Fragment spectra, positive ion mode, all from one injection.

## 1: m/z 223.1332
{81.070, 5} "C6H9+"
{93.070, 5} "C7H9+"
{95.049, 9} "C6H7O+"
{95.086, 9} "C7H11+"
{99.044, 16}
{105.070, 6} "C8H9+"
{107.086, 9} "C8H11+"
{109.065, 100} "C7H9O+"
{119.086, 9} "C9H11+"
{121.101, 10} "C9H13+"
{123.081, 12} "C8H11O+"
{135.117, 7} "C10H15+ (loss of C3H4O3)"
{145.101, 11} "C11H13+ (loss of C2H6O3)"
{147.080, 6} "C10H11O+ (loss of C3H8O2)"
{149.023, 6}
{159.117, 11} "C12H15+ (loss of CH2O2 + H2O)"
{163.112, 19} "C11H15O+ (loss of C2H4O2)"
{165.091, 8}
{177.127, 13} "C12H17O+ (loss of CH2O2)"
{187.112, 10} "C13H15O+ (loss of 2 H2O)"
{205.122, 26} "C13H17O2+ (loss of H2O)"
{223.133, 14} "C13H19O3+ precursor"
Assignment: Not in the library, but it fragments like Rupestonic acid (C=C(C(=O)O)C1CCC(C)C2CC(=O)C(C)=C2C1) offset by -26.0157 = -C2H2. So [M+H]+ of C13H18O3. Treat the relationship as a lead only. Retention 7.1 min.

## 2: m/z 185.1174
{79.054, 25} "C6H7+"
{81.070, 26} "C6H9+"
{83.049, 6} "C5H7O+"
{83.086, 45} "C6H11+"
{84.960, 10}
{91.054, 5} "C7H7+ (loss of C3H10O3)"
{93.070, 19} "C7H9+ (loss of C3H8O3)"
{95.086, 6} "C7H11+ (loss of C3H6O3)"
{97.065, 7} "C6H9O+ (loss of C4H8O2)"
{97.101, 100} "C7H13+ (loss of C3H4O3)"
{107.086, 52} "C8H11+ (loss of C2H6O3)"
{109.101, 45} "C8H13+ (loss of C2H4O3)"
{111.080, 10} "C7H11O+ (loss of C3H6O2)"
{121.101, 13} "C9H13+ (loss of CH2O2 + H2O)"
{123.117, 32} "C9H15+ (loss of CH2O3)"
{125.096, 58} "C8H13O+ (loss of C2H4O2)"
{135.080, 9}
{139.112, 5} "C9H15O+ (loss of CH2O2)"
{149.133, 10}
{153.091, 6}
{167.107, 8} "C10H15O2+ (loss of H2O)"
{167.143, 9}
Assignment: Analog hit: Brassylic acid | O=C(O)CCCCCCCCCCCC(=O)O | [M+H-H2O]+ | delta -42.0470 | -C3H6. That gives C10H17O3+. The link is tentative. Retention 7.1 min.

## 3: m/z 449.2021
{87.044, 74} "C4H7O2+"
{105.055, 16} "C4H9O3+"
{155.070, 100} "C8H11O3+"
{173.081, 37} "C8H13O4+"
{191.091, 17} "C8H15O5+"
{241.107, 8} "C12H17O5+"
{259.118, 19} "C12H19O6+"
{277.128, 6} "C12H21O7+"
Assignment: Ion formula C20H33O11+; adduct and structure open. Class: Carboxylic acids and derivatives. Retention 7.3 min.

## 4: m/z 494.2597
{81.070, 9} "C6H9+"
{87.044, 38} "C4H7O2+"
{95.086, 13} "C7H11+"
{97.065, 11} "C6H9O+"
{109.065, 9} "C7H9O+"
{121.101, 14} "C9H13+"
{123.080, 10} "C8H11O+"
{131.085, 9} "C10H11+"
{133.101, 11} "C10H13+"
{155.070, 100} "C8H11O3+"
{159.117, 10} "C12H15+"
{173.082, 30} "C8H13O4+"
{191.091, 18} "C8H15O5+"
{205.196, 14} "C15H25+"
{215.107, 10} "C14H15O2+"
{259.117, 39} "C12H19O6+"
{277.129, 19} "C12H21O7+"
{345.154, 16} "C16H25O8+"
{363.164, 15} "C16H27O9+"
{395.182, 12}
{441.190, 15}
{459.202, 19}
Assignment: Likely formula C22H36O11 ([M+NH4]+, ion C22H40NO11+). Retention 7.3 min.
Chance of each structure for C22H36O11 [M+NH4]+: 0.13 CCOC(=O)CC(C)OC(=O)CC(C)OC(=O)CC(C)OC(=O)CC(C)OC(=O)CC(C)O (in silico); 0.87 something else

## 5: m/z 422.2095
{81.070, 1}
{83.049, 1}
{84.081, 13} "C5H10N+"
{95.049, 1}
{102.091, 25} "C5H12NO+"
{107.049, 1} "C7H7O+"
{135.080, 13} "C9H11O+"
{173.096, 9} "C12H13O+"
{183.057, 1}
{191.107, 2} "C12H15O2+"
{227.084, 12} "C12H16ClO2+"
{305.154, 1}
{341.175, 1}
{359.142, 1}
{386.233, 9} "C23H32NO4+ (loss of HCl)"
{387.181, 1}
{404.200, 1}
{405.191, 1}
{422.209, 100} "C23H33ClNO4+ precursor"
Assignment: Likely formula C23H32ClNO4 ([M+H]+, ion C23H33ClNO4+). Retention 7.4 min.
Chance of each structure for C23H32ClNO4 [M+H]+: 0.12 CN(C)CC(O)COc1ccc(C(C)(C)c2ccc(OCC(O)CCl)cc2)cc1 (in silico); 0.07 CCNCC(O)COc1ccc(C(C)(C)c2ccc(OCC(O)CCl)cc2)cc1 (in silico); 0.81 something else

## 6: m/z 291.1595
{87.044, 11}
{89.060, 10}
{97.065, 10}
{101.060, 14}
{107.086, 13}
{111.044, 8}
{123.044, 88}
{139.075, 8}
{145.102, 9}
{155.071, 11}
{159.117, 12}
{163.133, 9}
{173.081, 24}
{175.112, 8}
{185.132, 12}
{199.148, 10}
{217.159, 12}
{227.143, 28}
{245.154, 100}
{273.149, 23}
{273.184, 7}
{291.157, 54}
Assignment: Unknown. Retention 7.5 min.

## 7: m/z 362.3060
{93.070, 2}
{95.086, 2}
{111.044, 2}
{124.112, 2}
{155.070, 8}
{173.081, 6}
{176.092, 2}
{178.159, 6} "C12H20N+"
{180.175, 2}
{204.175, 5} "C14H22N+"
{206.190, 6} "C14H24N+"
{217.107, 3}
{262.217, 9} "C17H28NO+"
{280.227, 3}
{314.269, 3}
{326.284, 4} "C23H36N+ (loss of 2 H2O)"
{344.250, 3}
{344.295, 79} "C23H38NO+ (loss of H2O)"
{345.154, 13}
{362.306, 100} "C23H40NO2+ precursor"
Assignment: Ion formula C23H40NO2+; adduct and structure open. Retention 7.6 min.

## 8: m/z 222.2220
{81.070, 6} "C6H9+"
{83.086, 7} "C6H11+"
{93.070, 12} "C7H9+"
{95.086, 14} "C7H11+"
{97.101, 3}
{107.086, 19} "C8H11+"
{109.101, 18} "C8H13+"
{121.101, 17} "C9H13+"
{123.117, 9} "C9H15+ (loss of C6H13N)"
{135.117, 15} "C10H15+ (loss of C5H13N)"
{149.133, 100} "C11H17+ (loss of C4H11N)"
{163.148, 4}
{164.115, 2}
{205.195, 44} "C15H25+ (loss of NH3)"
{222.222, 3} "C15H28N+ precursor"
Assignment: Ion formula C15H28N+; adduct and structure open. Retention 7.6 min.

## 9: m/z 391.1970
{83.049, 100} "C5H7O+"
{87.044, 29} "C4H7O2+"
{95.086, 4}
{101.060, 79} "C5H9O2+"
{105.055, 8} "C4H9O3+"
{107.085, 5} "C8H11+"
{109.065, 4}
{119.070, 4}
{119.085, 4} "C9H11+"
{121.101, 4}
{149.023, 28} "C8H5O3+"
{155.071, 5} "C8H11O3+"
{169.086, 17} "C9H13O3+"
{171.116, 4} "C13H15+"
{187.097, 14} "C9H15O4+"
{205.107, 5} "C9H17O5+"
{309.185, 4}
{327.196, 6}
{345.170, 5}
{355.190, 4}
{373.163, 5}
{373.202, 7}
Assignment: Likely formula C18H30O9 ([M+H]+, ion C18H31O9+). Retention 7.6 min.

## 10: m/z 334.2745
{91.054, 48} "C7H7+"
{242.212, 28} "C14H28NO2+ (loss of C7H8)"
{334.274, 100} "C21H36NO2+ precursor"
Assignment: Likely formula C21H36NO2 ([M]+, ion C21H36NO2+). Class: Benzene and substituted derivatives. Retention 7.6 min.
Chance of each structure for C21H36NO2 [M]+: 0.19 C[N+](C)(CCCCCCCCCCCC(=O)O)Cc1ccccc1 (in silico); 0.05 benzyl-(2-decoxy-2-oxoethyl)-dimethylazanium, CCCCCCCCCCOC(=O)C[N+](C)(C)Cc1ccccc1; 0.76 something else

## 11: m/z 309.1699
{83.049, 36} "C5H7O+"
{95.086, 23} "C7H11+"
{107.086, 29} "C8H11+"
{109.065, 50} "C7H9O+"
{119.086, 28} "C9H11+"
{121.101, 26} "C9H13+"
{123.080, 35} "C8H11O+"
{133.101, 27} "C10H13+"
{145.101, 21} "C11H13+"
{150.068, 100} "C9H10O2+•"
{175.112, 20} "C12H15O+"
{189.128, 21} "C13H17O+"
{203.144, 22} "C14H19O+"
{231.138, 28} "C15H19O2+ (loss of C2H6O3)"
{245.153, 28} "C16H21O2+ (loss of CH2O2 + H2O)"
{263.164, 21} "C16H23O3+ (loss of CH2O2)"
{273.150, 26}
{273.184, 22}
{276.973, 21}
{291.159, 44} "C17H23O4+ (loss of H2O)"
{291.195, 23}
{309.168, 65} "C17H25O5+ precursor"
Assignment: Ion formula C17H25O5+; adduct and structure open. Retention 7.6 min.

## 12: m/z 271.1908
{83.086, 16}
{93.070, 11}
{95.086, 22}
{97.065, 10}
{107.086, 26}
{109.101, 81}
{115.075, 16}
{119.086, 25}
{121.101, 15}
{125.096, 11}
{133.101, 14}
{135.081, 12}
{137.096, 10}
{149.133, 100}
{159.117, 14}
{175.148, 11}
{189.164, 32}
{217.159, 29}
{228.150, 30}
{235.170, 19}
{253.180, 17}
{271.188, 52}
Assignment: Not annotated. Retention 7.7 min.

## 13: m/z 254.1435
{83.060, 2} "C4H7N2+"
{91.033, 3} "C2H7N2S+"
{198.081, 100} "C7H12N5S+ (*Nc1nc(NC2CC2)nc(SC)n1)"
{254.144, 55} "C11H20N5S+ precursor"
Assignment: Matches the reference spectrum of Irgarol. Formula C11H19N5S, ion [M+H]+, structure CSc1nc(NC2CC2)nc(NC(C)(C)C)n1. Class: Organoheterocyclic compounds > Triazines. Retention 7.7 min.

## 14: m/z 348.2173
{95.086, 5} "C7H11+"
{107.085, 4} "C8H11+"
{119.086, 4} "C9H11+"
{120.080, 4} "C8H10N+"
{134.096, 4} "C9H12N+"
{148.112, 9} "C10H14N+"
{149.120, 70} "C10H15N+•"
{162.091, 14} "C10H12NO+"
{177.115, 39}
{225.164, 4} "C17H21+"
{244.169, 8} "C16H22NO+"
{262.144, 16} "C15H20NO3+ (loss of C5H10O)"
{284.201, 9} "C19H26NO+ (loss of CH2O2 + H2O)"
{288.196, 7} "C18H26NO2+ (loss of C2H4O2)"
{290.175, 12} "C17H24NO3+ (loss of C3H6O)"
{302.212, 5} "C19H28NO2+ (loss of CH2O2)"
{303.219, 21} "C19H29NO2+•"
{313.179, 5} "C20H25O3+ (loss of H2O + NH3)"
{316.190, 4} "C19H26NO3+ (loss of CH4O)"
{330.207, 29} "C20H28NO3+ (loss of H2O)"
{331.216, 25}
{348.218, 100} "C20H30NO4+ precursor"
Assignment: Ion formula C20H30NO4+; adduct and structure open. Retention 7.7 min.

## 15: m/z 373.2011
{93.070, 11} "C7H9+"
{95.049, 12} "C6H7O+"
{105.070, 14} "C8H9+"
{107.085, 16} "C8H11+"
{109.065, 35} "C7H9O+"
{109.101, 11} "C8H13+"
{119.086, 14} "C9H11+"
{121.101, 14} "C9H13+"
{123.080, 12} "C8H11O+"
{137.096, 12} "C9H13O+"
{145.101, 13} "C11H13+"
{147.080, 21} "C10H11O+"
{171.117, 12} "C13H15+"
{175.112, 11} "C12H15O+"
{197.133, 12} "C15H17+"
{295.170, 13} "C20H23O2+ (loss of C2H6O3)"
{309.185, 18} "C21H25O2+ (loss of CH2O2 + H2O)"
{327.196, 24} "C21H27O3+ (loss of CH2O2)"
{337.180, 13} "C22H25O3+ (loss of 2 H2O)"
{355.153, 13}
{355.191, 24} "C22H27O4+ (loss of H2O)"
{373.201, 100} "C22H29O5+ precursor"
Assignment: Ion formula C22H29O5+; adduct and structure open. Retention 7.7 min.

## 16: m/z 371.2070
{81.070, 4} "C6H9+"
{83.085, 2}
{85.065, 8} "C5H9O+"
{91.054, 4}
{93.070, 4}
{95.086, 3}
{97.065, 3}
{99.044, 3}
{107.085, 3}
{109.065, 5} "C7H9O+"
{111.081, 7} "C7H11O+"
{123.080, 3}
{125.096, 3}
{127.075, 5} "C7H11O2+"
{129.091, 3}
{135.080, 4}
{147.080, 100} "C10H11O+"
{153.091, 11} "C9H13O2+"
{165.091, 2}
{171.102, 10} "C9H15O3+"
{189.112, 5} "C9H17O4+"
{335.186, 3}
Assignment: Ion formula C19H31O7+; adduct and structure open. Retention 7.8 min.

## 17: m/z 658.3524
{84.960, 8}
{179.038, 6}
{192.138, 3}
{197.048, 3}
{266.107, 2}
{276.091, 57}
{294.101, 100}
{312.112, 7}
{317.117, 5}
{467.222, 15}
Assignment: No confident match or formula. Retention 7.8 min.

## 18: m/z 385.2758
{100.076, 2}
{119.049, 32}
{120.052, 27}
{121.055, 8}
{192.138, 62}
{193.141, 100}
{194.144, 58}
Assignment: Unknown. Retention 7.8 min.

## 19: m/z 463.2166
{83.049, 100} "C5H7O+"
{87.044, 69} "C4H7O2+"
{95.086, 5} "C7H11+"
{101.060, 44} "C5H9O2+"
{105.055, 15} "C4H9O3+"
{105.070, 4}
{109.065, 4}
{109.101, 4} "C8H13+"
{119.049, 4}
{119.086, 5} "C9H11+"
{121.065, 4}
{133.101, 4}
{155.070, 74} "C8H11O3+"
{169.086, 32} "C9H13O3+"
{173.081, 27} "C8H13O4+"
{187.097, 8} "C9H15O4+"
{191.091, 13} "C8H15O5+"
{192.138, 15}
{259.118, 9} "C12H19O6+"
{272.198, 5}
{273.134, 5} "C13H21O6+"
{445.220, 4}
Assignment: Likely formula C21H34O11 ([M+H]+, ion C21H35O11+). Class: Carboxylic acids and derivatives. Retention 7.9 min.

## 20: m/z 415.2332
{79.054, 8} "C6H7+"
{81.070, 10} "C6H9+"
{83.086, 22} "C6H11+"
{93.070, 9} "C7H9+"
{95.085, 5} "C7H11+"
{97.101, 79} "C7H13+"
{107.086, 24} "C8H11+"
{109.065, 5} "C7H9O+"
{109.101, 5} "C8H13+"
{111.080, 4} "C7H11O+"
{125.096, 100} "C8H13O+"
{135.081, 10} "C9H11O+"
{143.107, 6} "C8H15O2+"
{153.091, 11} "C9H13O2+"
{171.102, 14} "C9H15O3+"
{189.112, 69} "C9H17O4+"
{192.138, 7}
{224.164, 11}
{227.128, 53} "C12H19O4+"
{312.290, 5}
{397.227, 11}
{415.231, 46} "C21H35O8+ precursor"
Assignment: Ion formula C21H35O8+; adduct and structure open. Retention 8.0 min.

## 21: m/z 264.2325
{121.102, 3}
{122.106, 2}
{147.117, 4}
{163.112, 2}
{219.175, 100} "C15H23O+ (loss of C2H7N)"
{246.114, 3}
{246.185, 4}
{246.222, 2}
{247.135, 3}
{264.232, 40} "C17H30NO+ precursor"
Assignment: Ion formula C17H30NO+; adduct and structure open. Class: Benzene and substituted derivatives. Retention 8.1 min.

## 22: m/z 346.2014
{81.070, 4}
{95.086, 4}
{107.086, 5} "C8H11+"
{111.080, 3}
{119.086, 2}
{121.101, 3}
{123.117, 2}
{164.107, 10} "C10H14NO+"
{200.107, 12} "C13H14NO+"
{211.133, 3}
{218.118, 3}
{250.173, 5}
{265.182, 2}
{282.185, 13} "C19H24NO+ (loss of CH2O2 + H2O)"
{293.211, 5}
{300.197, 2}
{328.191, 100} "C20H26NO3+ (loss of H2O)"
{328.264, 9}
{346.202, 71} "C20H28NO4+ precursor"
Assignment: Ion formula C20H28NO4+; adduct and structure open. Retention 8.1 min.

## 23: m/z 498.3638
{87.044, 3}
{87.081, 2}
{97.065, 23} "C6H9O+"
{99.081, 3}
{101.096, 2}
{115.075, 100} "C6H11O2+"
{117.091, 23} "C6H13O2+"
{173.117, 4} "C9H17O3+"
{175.133, 10} "C9H19O3+"
{233.175, 3}
Assignment: Likely formula C24H48O9 ([M+NH4]+, ion C24H52NO9+). Retention 8.1 min.

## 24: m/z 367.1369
{81.070, 1} "C6H9+"
{83.049, 2} "C5H7O+"
{93.070, 1} "C7H9+"
{95.049, 1} "C6H7O+"
{95.085, 2} "C7H11+"
{97.065, 2} "C6H9O+"
{105.070, 2} "C8H9+"
{107.085, 2} "C8H11+"
{109.065, 2} "C7H9O+"
{117.091, 2} "C6H13O2+"
{119.085, 1} "C9H11+"
{121.101, 2} "C9H13+"
{123.080, 2} "C8H11O+"
{133.101, 2} "C10H13+"
{145.101, 2} "C11H13+"
{149.096, 2} "C10H13O+"
{195.063, 22} "C8H12NaO4+"
{281.100, 28} "C12H18NaO6+ (loss of C4H6O2)"
{285.185, 2}
{331.190, 2}
{349.203, 2}
{367.136, 100} "C16H24NaO8+ precursor"
Assignment: Ion formula C16H24NaO8+; adduct and structure open. Retention 8.2 min.

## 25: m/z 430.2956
{81.034, 11} "C5H5O+"
{81.070, 11} "C6H9+"
{91.054, 9} "C7H7+"
{93.070, 15} "C7H9+"
{95.049, 20} "C6H7O+"
{95.085, 16} "C7H11+"
{96.081, 90} "C6H10N+"
{107.086, 18} "C8H11+"
{109.065, 22} "C7H9O+"
{109.101, 14} "C8H13+"
{112.076, 83} "C6H10NO+"
{119.086, 14} "C9H11+"
{121.065, 14} "C8H9O+"
{121.101, 16} "C9H13+"
{123.080, 10} "C8H11O+"
{124.076, 13} "C7H10NO+"
{133.101, 12} "C10H13+"
{209.117, 10} "C12H17O3+"
{210.121, 9}
{237.112, 16} "C13H17O4+"
{238.116, 15}
{430.296, 100} "C26H40NO4+ precursor"
Assignment: Ion formula C26H40NO4+; adduct and structure open. Retention 8.2 min.

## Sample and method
Source given for the study: environmental samples
MS platform: Q Exactive
Preparation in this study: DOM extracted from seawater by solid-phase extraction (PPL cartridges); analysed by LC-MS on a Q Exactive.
Sample metadata: setting: coral reef; method: Q Exactive LC-MS; extract: solid-phase extraction (PPL); material: coral reef seawater dissolved organic matter
Title: DOM - Curacao Coral Reef
Tags: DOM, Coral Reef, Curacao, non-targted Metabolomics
